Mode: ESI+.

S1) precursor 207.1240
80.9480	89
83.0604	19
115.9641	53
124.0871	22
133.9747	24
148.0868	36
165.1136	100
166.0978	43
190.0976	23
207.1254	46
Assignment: Composition C10H15N4O+; not identified further. RT = 5.7 min.
Peak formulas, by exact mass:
  83.0604 C4H7N2+
  124.0871 C6H10N3+ loss of C4H5NO
  148.0868 C8H10N3+ loss of C2H5NO
  165.1136 C8H13N4+ loss of C2H2O
  166.0978 C8H12N3O+ loss of C2H3N
  190.0976 C10H12N3O+ loss of NH3
  207.1254 C10H15N4O+ precursor

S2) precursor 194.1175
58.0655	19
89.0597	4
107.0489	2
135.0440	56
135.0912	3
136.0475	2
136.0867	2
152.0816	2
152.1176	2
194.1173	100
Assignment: Composition C11H16NO2+; not identified further. RT = 5.8 min.
Possible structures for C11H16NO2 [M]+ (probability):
  (4-carboxyphenyl)methyl-trimethylazanium, C[N+](C)(C)Cc1ccc(C(=O)O)cc1 0.41
  other 0.59
Peak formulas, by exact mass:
  58.0655 C3H8N+
  107.0489 C7H7O+ loss of C4H9NO
  135.0440 C8H7O2+ loss of C3H9N
  194.1173 C11H16NO2+ precursor

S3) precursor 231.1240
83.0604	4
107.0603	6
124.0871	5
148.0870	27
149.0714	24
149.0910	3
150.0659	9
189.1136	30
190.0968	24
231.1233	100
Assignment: Composition C12H15N4O+; not identified further. RT = 5.4 min.
Peak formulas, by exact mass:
  83.0604 C4H7N2+
  107.0603 C6H7N2+
  124.0871 C6H10N3+
  148.0870 C8H10N3+ loss of C4H5NO
  149.0714 C8H9N2O+ loss of C4H6N2
  150.0659 C7H8N3O+ loss of C5H7N
  189.1136 C10H13N4+ loss of C2H2O
  190.0968 C10H12N3O+ loss of C2H3N
  231.1233 C12H15N4O+ precursor

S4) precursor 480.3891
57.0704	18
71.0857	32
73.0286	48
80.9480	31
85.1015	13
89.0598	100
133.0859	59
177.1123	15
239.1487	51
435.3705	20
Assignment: Ion C25H54NO7+, likely [M+NH4]+ of C25H50O7; structure open. Likely class: Carboxylic acids and derivatives. RT = 5.7 min.
Possible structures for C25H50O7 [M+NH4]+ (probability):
  CCCCCCCCCCCCCCOCCOCCOCCOCCOCCOC=O (in silico) 0.11
  CCCCCCCCCCCCCOCCOCCOCCOCCOCCOC(C)=O 0.05
  other 0.84
Peak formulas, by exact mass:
  57.0704 C4H9+
  71.0857 C5H11+
  73.0286 C3H5O2+
  85.1015 C6H13+
  239.1487 C10H23O6+
  435.3705 C24H51O6+ loss of CH3NO

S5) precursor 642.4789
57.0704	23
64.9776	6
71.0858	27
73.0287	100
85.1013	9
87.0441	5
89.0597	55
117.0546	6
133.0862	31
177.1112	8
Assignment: Ion C32H68NO11+, likely [M+NH4]+ of C32H64O11; structure open. RT = 5.4 min.
Possible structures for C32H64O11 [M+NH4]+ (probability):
  CCCCCCCCCCCCCOCCOCCOCCOCCOCCOCCOCCOCCOCCOC=O (in silico) 0.15
  CCCCCCCCCCCCCOCCOCCOCCOCCOCCOCCOCCOCCOCCC(=O)O 0.05
  other 0.80
Peak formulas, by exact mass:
  57.0704 C4H9+
  71.0858 C5H11+
  73.0287 C3H5O2+
  85.1013 C6H13+
  87.0441 C4H7O2+
  89.0597 C4H9O2+
  117.0546 C5H9O3+
  133.0862 C6H13O3+
  177.1112 C8H17O4+

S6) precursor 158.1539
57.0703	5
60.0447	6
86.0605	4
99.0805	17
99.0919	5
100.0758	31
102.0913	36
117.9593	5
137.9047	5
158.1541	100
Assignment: Ion C9H20NO+, likely [M+H]+ of C9H19NO; structure open. RT = 6.3 min.
Possible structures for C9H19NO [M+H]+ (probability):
  N,N-dibutylformamide, CCCCN(C=O)CCCC 0.08
  N-heptylacetamide, CCCCCCCNC(C)=O 0.05
  3-methyl-N-propylpentanamide, CCCNC(=O)CC(C)CC 0.05
  other 0.82
Peak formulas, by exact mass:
  57.0703 C4H9+
  60.0447 C2H6NO+ loss of C7H14
  86.0605 C4H8NO+ loss of C5H12
  99.0805 C6H11O+ loss of C3H9N
  100.0758 C5H10NO+ loss of C4H10
  102.0913 C5H12NO+ loss of C4H8
  158.1541 C9H20NO+ precursor

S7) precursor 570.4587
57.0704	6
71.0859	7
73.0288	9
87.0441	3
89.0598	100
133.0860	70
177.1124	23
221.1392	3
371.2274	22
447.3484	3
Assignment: Ion C29H64NO9+, likely [M+NH4]+ of C29H60O9; structure open. Likely class: Organooxygen compounds. RT = 5.1 min.
Possible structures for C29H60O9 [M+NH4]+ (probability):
  CCCCCCCCCCCC(C)OCCOCCOCCOCCOCCOCCOCCOCCO 0.26
  CCCCCCCCCCCCCOCCOCCOCCOCCOCCOCCOCCOCCO 0.14
  CCCCCCCCCCC(CC)OCCOCCOCCOCCOCCOCCOCCOCCO (in silico) 0.04
  CCCCCCC(CCCCCC)OCCOCCOCCOCCOCCOCCOCCOCCO (in silico) 0.03
  other 0.53
Peak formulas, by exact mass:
  57.0704 C4H9+
  71.0859 C5H11+
  73.0288 C3H5O2+
  89.0598 C4H9O2+
  133.0860 C6H13O3+
  177.1124 C8H17O4+
  371.2274 C16H35O9+

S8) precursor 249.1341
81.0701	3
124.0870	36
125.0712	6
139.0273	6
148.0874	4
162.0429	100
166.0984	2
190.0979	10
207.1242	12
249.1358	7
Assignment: Best ion formula, uncertain: C12H17N4O2+. Another ion of the same compound would help confirm this. RT = 6.9 min.
Peak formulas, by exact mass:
  124.0870 C6H10N3+
  125.0712 C6H9N2O+
  162.0429 C8H6N2O2+•
  190.0979 C10H12N3O+ loss of C2H5NO
  207.1242 C10H15N4O+ loss of C2H2O
  249.1358 C12H17N4O2+ precursor

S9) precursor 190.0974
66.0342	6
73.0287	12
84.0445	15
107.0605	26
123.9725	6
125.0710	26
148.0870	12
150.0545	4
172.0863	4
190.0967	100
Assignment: Ion C10H12N3O+, likely [M+H]+ of C10H11N3O; structure open. RT = 6.9 min.
Possible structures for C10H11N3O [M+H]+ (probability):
  Cc1cc(C)n2c(=O)cc(C)nc2n1 (in silico) 0.20
  other 0.80
Peak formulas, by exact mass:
  66.0342 C4H4N+
  84.0445 C4H6NO+
  107.0605 C6H7N2+ loss of C4H5NO
  125.0710 C6H9N2O+ loss of C4H3N
  148.0870 C8H10N3+ loss of C2H2O
  172.0863 C10H10N3+ loss of H2O
  190.0967 C10H12N3O+ precursor

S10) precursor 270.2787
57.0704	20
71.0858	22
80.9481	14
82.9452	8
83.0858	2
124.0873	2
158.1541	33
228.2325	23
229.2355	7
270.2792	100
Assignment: Ion C17H36NO+, likely [M+H]+ of C17H35NO; structure open. RT = 5.4 min.
Peak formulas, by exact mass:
  57.0704 C4H9+
  71.0858 C5H11+
  83.0858 C6H11+
  158.1541 C9H20NO+
  228.2325 C14H30NO+ loss of C3H6
  270.2792 C17H36NO+ precursor

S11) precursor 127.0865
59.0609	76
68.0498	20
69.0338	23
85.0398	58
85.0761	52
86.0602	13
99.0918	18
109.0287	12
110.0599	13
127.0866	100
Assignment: Ion C6H11N2O+, likely [M+H]+ of C6H10N2O; structure open. RT = 5.7 min.
Possible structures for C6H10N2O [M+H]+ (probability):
  2,4-dimethyl-4,5-dihydro-1H-pyrimidin-6-one, CC1=NC(C)CC(=O)N1 0.27
  2-methyl-1,4,5,6-tetrahydro-1,3-diazepin-7-one, CC1=NCCCC(=O)N1 0.06
  other 0.67
Peak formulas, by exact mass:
  59.0609 C2H7N2+ loss of C4H4O
  68.0498 C4H6N+ loss of C2H5NO
  69.0338 C4H5O+ loss of C2H6N2
  85.0398 C3H5N2O+ loss of C3H6
  85.0761 C4H9N2+ loss of C2H2O
  86.0602 C4H8NO+ loss of C2H3N
  99.0918 C5H11N2+ loss of CO
  110.0599 C6H8NO+ loss of NH3
  127.0866 C6H11N2O+ precursor

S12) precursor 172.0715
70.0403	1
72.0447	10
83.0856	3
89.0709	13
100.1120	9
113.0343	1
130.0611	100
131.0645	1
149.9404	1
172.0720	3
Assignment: Ion C6H10N3O3+, likely [M+H]+ of C6H9N3O3; structure open. RT = 6.3 min.
Possible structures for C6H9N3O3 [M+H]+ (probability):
  1-[2-(nitromethylidene)imidazolidin-1-yl]ethanone, CC(=O)N1CCNC1=C[N+](=O)[O-] 0.11
  other 0.89
Peak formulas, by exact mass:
  72.0447 C3H6NO+
  89.0709 C3H9N2O+ loss of C3HNO2
  130.0611 C4H8N3O2+ loss of C2H2O
  172.0720 C6H10N3O3+ precursor

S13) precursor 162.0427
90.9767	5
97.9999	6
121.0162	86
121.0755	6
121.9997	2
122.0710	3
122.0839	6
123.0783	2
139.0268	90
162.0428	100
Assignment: No confident match or formula. RT = 5.6 min

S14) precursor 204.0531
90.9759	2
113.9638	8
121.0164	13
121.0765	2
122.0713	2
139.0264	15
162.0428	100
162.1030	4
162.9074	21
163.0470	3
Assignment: Ion C8H11KN3O+, likely [M+K]+ of C8H11N3O; structure open. Likely class: Organonitrogen compounds. Another ion of the same compound would help confirm this. RT = 6.0 min.
Peak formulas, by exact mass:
  121.0164 C4H6KN2+ loss of C4H5NO
  139.0264 C4H8KN2O+ loss of C4H3N
  162.0428 C6H9KN3+ loss of C2H2O

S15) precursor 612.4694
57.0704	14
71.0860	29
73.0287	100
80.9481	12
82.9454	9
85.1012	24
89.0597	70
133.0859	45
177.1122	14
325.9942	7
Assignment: Ion C31H66NO10+, likely [M+NH4]+ of C31H62O10; structure open. RT = 5.7 min.
Peak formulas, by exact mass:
  57.0704 C4H9+
  71.0860 C5H11+
  73.0287 C3H5O2+
  85.1012 C6H13+
  89.0597 C4H9O2+
  133.0859 C6H13O3+
  177.1122 C8H17O4+

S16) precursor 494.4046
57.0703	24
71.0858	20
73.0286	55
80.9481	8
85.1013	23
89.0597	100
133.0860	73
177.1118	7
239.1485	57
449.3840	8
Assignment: Ion C26H56NO7+, likely [M+NH4]+ of C26H52O7; structure open. Likely class: Carboxylic acids and derivatives. RT = 5.9 min.
Possible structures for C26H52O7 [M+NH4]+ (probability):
  CCCCCCCCCCCCCCCOCCOCCOCCOCCOCCOC=O (in silico) 0.09
  CCCCCCCCCCCCCCCC(=O)OCCOCCOCCOCCOCCO 0.05
  other 0.86
Peak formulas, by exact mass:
  57.0703 C4H9+
  71.0858 C5H11+
  73.0286 C3H5O2+
  85.1013 C6H13+
  239.1485 C10H23O6+
  449.3840 C25H53O6+ loss of CH3NO

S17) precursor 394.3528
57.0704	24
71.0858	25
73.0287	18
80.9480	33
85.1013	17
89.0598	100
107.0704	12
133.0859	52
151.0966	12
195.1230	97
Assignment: Ion C21H48NO5+, likely [M+NH4]+ of C21H44O5; structure open. Likely class: Organooxygen compounds. RT = 5.2 min.
Possible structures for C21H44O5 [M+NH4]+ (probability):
  2-[2-[2-(2-tridecoxyethoxy)ethoxy]ethoxy]ethanol, CCCCCCCCCCCCCOCCOCCOCCOCCO 0.30
  2-[2-[2-[2-(11-methyldodecoxy)ethoxy]ethoxy]ethoxy]ethanol, CC(C)CCCCCCCCCCOCCOCCOCCOCCO 0.05
  other 0.65
Peak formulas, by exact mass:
  57.0704 C4H9+
  71.0858 C5H11+
  73.0287 C3H5O2+
  85.1013 C6H13+
  107.0704 C4H11O3+
  151.0966 C6H15O4+
  195.1230 C8H19O5+

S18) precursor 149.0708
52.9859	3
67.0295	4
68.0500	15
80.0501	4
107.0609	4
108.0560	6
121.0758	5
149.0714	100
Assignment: Composition C8H9N2O+; not identified further. RT = 6.3 min.
Peak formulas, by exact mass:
  67.0295 C3H3N2+ loss of C5H6O
  68.0500 C4H6N+ loss of C4H3NO
  80.0501 C5H6N+ loss of C3H3NO
  107.0609 C6H7N2+ loss of C2H2O
  121.0758 C7H9N2+ loss of CO
  149.0714 C8H9N2O+ precursor

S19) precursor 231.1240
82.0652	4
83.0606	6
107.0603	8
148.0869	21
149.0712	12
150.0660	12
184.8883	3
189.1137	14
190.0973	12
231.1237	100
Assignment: Composition C12H15N4O+; not identified further. RT = 5.9 min.
Peak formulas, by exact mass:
  82.0652 C5H8N+
  83.0606 C4H7N2+
  107.0603 C6H7N2+
  148.0869 C8H10N3+ loss of C4H5NO
  149.0712 C8H9N2O+ loss of C4H6N2
  150.0660 C7H8N3O+ loss of C5H7N
  189.1137 C10H13N4+ loss of C2H2O
  190.0973 C10H12N3O+ loss of C2H3N
  231.1237 C12H15N4O+ precursor

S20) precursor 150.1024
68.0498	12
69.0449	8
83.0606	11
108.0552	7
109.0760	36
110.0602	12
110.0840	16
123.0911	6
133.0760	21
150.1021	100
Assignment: Composition C8H12N3+; not identified further. RT = 7.1 min.
Peak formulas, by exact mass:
  68.0498 C4H6N+ loss of C4H6N2
  69.0449 C3H5N2+ loss of C5H7N
  83.0606 C4H7N2+ loss of C4H5N
  108.0552 C5H6N3+ loss of C3H6
  109.0760 C6H9N2+ loss of C2H3N
  123.0911 C7H11N2+ loss of HCN
  133.0760 C8H9N2+ loss of NH3
  150.1021 C8H12N3+ precursor

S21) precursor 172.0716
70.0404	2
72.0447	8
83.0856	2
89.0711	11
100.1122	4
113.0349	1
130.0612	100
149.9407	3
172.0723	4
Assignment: Ion C6H10N3O3+, likely [M+H]+ of C6H9N3O3; structure open. RT = 6.8 min.
Possible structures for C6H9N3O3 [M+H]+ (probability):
  1-[2-(nitromethylidene)imidazolidin-1-yl]ethanone, CC(=O)N1CCNC1=C[N+](=O)[O-] 0.11
  other 0.89
Peak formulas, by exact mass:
  72.0447 C3H6NO+
  89.0711 C3H9N2O+ loss of C3HNO2
  130.0612 C4H8N3O2+ loss of C2H2O
  172.0723 C6H10N3O3+ precursor

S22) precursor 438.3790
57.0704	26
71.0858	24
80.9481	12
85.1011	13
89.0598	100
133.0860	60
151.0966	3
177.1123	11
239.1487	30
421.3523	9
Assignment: Ion C23H52NO6+, likely [M+NH4]+ of C23H48O6; structure open. Likely class: Organooxygen compounds. RT = 5.2 min.
Possible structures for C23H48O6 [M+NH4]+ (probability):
  2-[2-[2-[2-(2-tridecoxyethoxy)ethoxy]ethoxy]ethoxy]ethanol, CCCCCCCCCCCCCOCCOCCOCCOCCOCCO 0.30
  CCCCCCCCCCCC(C)OCCOCCOCCOCCOCCO (in silico) 0.07
  other 0.63
Peak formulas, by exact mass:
  57.0704 C4H9+
  71.0858 C5H11+
  85.1011 C6H13+
  239.1487 C10H23O6+
  421.3523 C23H49O6+ loss of NH3

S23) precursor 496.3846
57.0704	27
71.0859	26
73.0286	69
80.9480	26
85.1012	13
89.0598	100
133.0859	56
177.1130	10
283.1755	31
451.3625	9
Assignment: Ion C25H54NO8+, likely [M+NH4]+ of C25H50O8; structure open. Likely class: Carboxylic acids and derivatives. RT = 5.3 min.
Possible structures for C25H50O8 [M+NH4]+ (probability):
  CCCCCCCCCCCCOCCOCCOCCOCCOCCOCCOC=O (in silico) 0.18
  other 0.82
Peak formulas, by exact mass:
  57.0704 C4H9+
  71.0859 C5H11+
  73.0286 C3H5O2+
  85.1012 C6H13+
  89.0598 C4H9O2+
  133.0859 C6H13O3+
  177.1130 C8H17O4+
  283.1755 C12H27O7+
  451.3625 C24H51O7+ loss of CH3NO

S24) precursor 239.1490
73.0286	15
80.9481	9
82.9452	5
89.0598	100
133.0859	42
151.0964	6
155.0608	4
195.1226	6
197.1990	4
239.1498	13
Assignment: Best structure, with high confidence: pentaethylene glycol, OCCOCCOCCOCCOCCO (C10H22O6, [M+H]+). Likely class: Organooxygen compounds. RT = 5.1 min.
Possible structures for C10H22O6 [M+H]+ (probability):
  pentaethylene glycol, OCCOCCOCCOCCOCCO 0.90
  other 0.10
Peak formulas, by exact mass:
  73.0286 C3H5O2+
  89.0598 C4H9O2+
  133.0859 C6H13O3+
  151.0964 C6H15O4+ loss of C4H8O2
  195.1226 C8H19O5+ loss of C2H4O
  239.1498 C10H23O6+ precursor

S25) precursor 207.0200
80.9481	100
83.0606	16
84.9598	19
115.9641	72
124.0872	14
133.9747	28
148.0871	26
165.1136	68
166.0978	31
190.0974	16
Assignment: Unassigned. RT = 5.3 min

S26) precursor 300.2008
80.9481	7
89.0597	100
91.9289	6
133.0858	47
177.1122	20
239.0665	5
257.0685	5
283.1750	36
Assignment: Best structure, with high confidence: Hexaethylene glycol, OCCOCCOCCOCCOCCOCCO (C12H26O7, [M+NH4]+). RT = 6.0 min.
Possible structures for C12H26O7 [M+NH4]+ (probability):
  Hexaethylene glycol, OCCOCCOCCOCCOCCOCCO 0.93
  other 0.07
Peak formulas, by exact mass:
  89.0597 C4H9O2+
  133.0858 C6H13O3+
  283.1750 C12H27O7+ loss of NH3

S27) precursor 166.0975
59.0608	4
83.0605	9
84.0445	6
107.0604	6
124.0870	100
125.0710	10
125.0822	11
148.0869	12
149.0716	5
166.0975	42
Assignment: Composition C8H12N3O+; not identified further. RT = 5.7 min.
Peak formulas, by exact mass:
  83.0605 C4H7N2+ loss of C4H5NO
  84.0445 C4H6NO+ loss of C4H6N2
  107.0604 C6H7N2+ loss of C2H5NO
  124.0870 C6H10N3+ loss of C2H2O
  125.0710 C6H9N2O+ loss of C2H3N
  148.0869 C8H10N3+ loss of H2O
  149.0716 C8H9N2O+ loss of NH3
  166.0975 C8H12N3O+ precursor

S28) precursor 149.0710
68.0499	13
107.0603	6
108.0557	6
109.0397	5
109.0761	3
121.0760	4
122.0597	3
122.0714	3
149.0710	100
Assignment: Composition C8H9N2O+; not identified further. RT = 6.9 min.
Peak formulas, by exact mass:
  68.0499 C4H6N+ loss of C4H3NO
  107.0603 C6H7N2+ loss of C2H2O
  109.0397 C5H5N2O+ loss of C3H4
  121.0760 C7H9N2+ loss of CO
  122.0597 C7H8NO+ loss of HCN
  149.0710 C8H9N2O+ precursor

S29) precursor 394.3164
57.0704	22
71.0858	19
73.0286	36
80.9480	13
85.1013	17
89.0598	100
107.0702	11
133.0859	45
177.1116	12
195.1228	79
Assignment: Ion C20H44NO6+, likely [M+NH4]+ of C20H40O6; structure open. RT = 5.1 min.
Peak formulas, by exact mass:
  57.0704 C4H9+
  71.0858 C5H11+
  73.0286 C3H5O2+
  85.1013 C6H13+
  89.0598 C4H9O2+
  107.0702 C4H11O3+
  133.0859 C6H13O3+
  177.1116 C8H17O4+
  195.1228 C8H19O5+

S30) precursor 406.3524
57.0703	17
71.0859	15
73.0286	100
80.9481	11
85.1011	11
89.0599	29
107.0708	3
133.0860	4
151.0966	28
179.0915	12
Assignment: Ion C22H48NO5+, likely [M+NH4]+ of C22H44O5; structure open. RT = 5.9 min.
Possible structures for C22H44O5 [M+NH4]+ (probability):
  CCCCCCCCCCCCCCCOCCOCCOCCOC=O (in silico) 0.16
  other 0.84
Peak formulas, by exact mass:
  57.0703 C4H9+
  71.0859 C5H11+
  73.0286 C3H5O2+
  85.1011 C6H13+
  151.0966 C6H15O4+
  179.0915 C7H15O5+

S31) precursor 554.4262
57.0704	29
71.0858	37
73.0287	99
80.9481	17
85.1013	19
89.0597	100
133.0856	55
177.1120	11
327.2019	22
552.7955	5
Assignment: Ion C28H60NO9+, likely [M+NH4]+ of C28H56O9; structure open. RT = 5.5 min.
Possible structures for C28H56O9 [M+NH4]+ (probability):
  CCCCCCCCCCCCCC(=O)OCCOCCOCCOCCOCCOCCOCCO 0.25
  other 0.75
Peak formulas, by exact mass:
  57.0704 C4H9+
  71.0858 C5H11+
  73.0287 C3H5O2+
  85.1013 C6H13+
  89.0597 C4H9O2+
  133.0856 C6H13O3+
  177.1120 C8H17O4+
  327.2019 C14H31O8+

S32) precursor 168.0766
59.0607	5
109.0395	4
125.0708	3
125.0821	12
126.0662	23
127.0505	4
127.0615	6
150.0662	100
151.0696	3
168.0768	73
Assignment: Ion C7H10N3O2+, likely [M+H]+ of C7H9N3O2; structure open. RT = 6.6 min.
Possible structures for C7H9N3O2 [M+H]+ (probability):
  N-(6-methoxypyrimidin-4-yl)acetamide, COc1cc(NC(C)=O)ncn1 0.06
  CC(=O)c1c(N)nc(C)[nH]c1=O (in silico) 0.04
  N-(2-methyl-6-oxo-1H-pyrimidin-4-yl)acetamide, CC(=O)Nc1cc(=O)[nH]c(C)n1 (in silico) 0.03
  other 0.87
Peak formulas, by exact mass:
  59.0607 C2H7N2+
  109.0395 C5H5N2O+ loss of C2H5NO
  126.0662 C5H8N3O+ loss of C2H2O
  127.0505 C5H7N2O2+ loss of C2H3N
  150.0662 C7H8N3O+ loss of H2O
  168.0768 C7H10N3O2+ precursor

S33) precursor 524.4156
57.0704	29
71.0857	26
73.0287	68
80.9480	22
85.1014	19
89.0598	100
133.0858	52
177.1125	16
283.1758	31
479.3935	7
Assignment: Ion C27H58NO8+, likely [M+NH4]+ of C27H54O8; structure open. RT = 5.7 min.
Possible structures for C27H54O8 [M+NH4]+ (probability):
  CCCCCCCCCCCCCCOCCOCCOCCOCCOCCOCCOC=O (in silico) 0.14
  other 0.86
Peak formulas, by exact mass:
  57.0704 C4H9+
  71.0857 C5H11+
  73.0287 C3H5O2+
  85.1014 C6H13+
  283.1758 C12H27O7+
  479.3935 C26H55O7+ loss of CH3NO

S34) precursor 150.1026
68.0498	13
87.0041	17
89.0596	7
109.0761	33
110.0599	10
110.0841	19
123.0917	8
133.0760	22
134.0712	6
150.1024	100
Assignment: Composition C8H12N3+; not identified further. RT = 5.8 min.
Peak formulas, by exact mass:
  68.0498 C4H6N+ loss of C4H6N2
  109.0761 C6H9N2+ loss of C2H3N
  123.0917 C7H11N2+ loss of HCN
  133.0760 C8H9N2+ loss of NH3
  134.0712 C7H8N3+ loss of CH4
  150.1024 C8H12N3+ precursor

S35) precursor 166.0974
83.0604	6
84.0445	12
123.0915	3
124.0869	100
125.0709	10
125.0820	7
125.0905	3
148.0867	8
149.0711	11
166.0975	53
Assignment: Composition C8H12N3O+; not identified further. RT = 6.0 min.
Peak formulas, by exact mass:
  83.0604 C4H7N2+ loss of C4H5NO
  84.0445 C4H6NO+ loss of C4H6N2
  124.0869 C6H10N3+ loss of C2H2O
  125.0709 C6H9N2O+ loss of C2H3N
  148.0867 C8H10N3+ loss of H2O
  149.0711 C8H9N2O+ loss of NH3
  166.0975 C8H12N3O+ precursor

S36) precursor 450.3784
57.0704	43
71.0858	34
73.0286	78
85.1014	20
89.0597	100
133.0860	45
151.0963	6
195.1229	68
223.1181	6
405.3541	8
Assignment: Ion C24H52NO6+, likely [M+NH4]+ of C24H48O6; structure open. Likely class: Carboxylic acids and derivatives. RT = 5.9 min.
Possible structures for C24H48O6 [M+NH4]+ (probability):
  CCCCCCCCCCCCCCCOCCOCCOCCOCCOC=O (in silico) 0.20
  other 0.80
Peak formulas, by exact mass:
  57.0704 C4H9+
  71.0858 C5H11+
  73.0286 C3H5O2+
  85.1014 C6H13+
  151.0963 C6H15O4+
  195.1229 C8H19O5+
  223.1181 C9H19O6+

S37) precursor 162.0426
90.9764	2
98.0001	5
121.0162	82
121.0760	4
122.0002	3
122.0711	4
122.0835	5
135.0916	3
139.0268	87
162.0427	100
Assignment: Unassigned. RT = 5.8 min

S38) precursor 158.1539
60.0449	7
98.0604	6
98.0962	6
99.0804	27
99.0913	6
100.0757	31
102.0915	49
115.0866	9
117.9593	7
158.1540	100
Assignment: Ion C9H20NO+, likely [M+H]+ of C9H19NO; structure open. RT = 6.8 min.
Possible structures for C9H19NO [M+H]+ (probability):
  N,N-dibutylformamide, CCCCN(C=O)CCCC 0.08
  N-heptylacetamide, CCCCCCCNC(C)=O 0.05
  3-methyl-N-propylpentanamide, CCCNC(=O)CC(C)CC 0.05
  other 0.82
Peak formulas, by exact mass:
  60.0449 C2H6NO+ loss of C7H14
  98.0962 C6H12N+ loss of C3H8O
  99.0804 C6H11O+ loss of C3H9N
  100.0757 C5H10NO+ loss of C4H10
  102.0915 C5H12NO+ loss of C4H8
  158.1540 C9H20NO+ precursor

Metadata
MS platform: Q Exactive
This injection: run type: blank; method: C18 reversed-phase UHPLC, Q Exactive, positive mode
Title: EMP 500 Metabolomics
MassIVE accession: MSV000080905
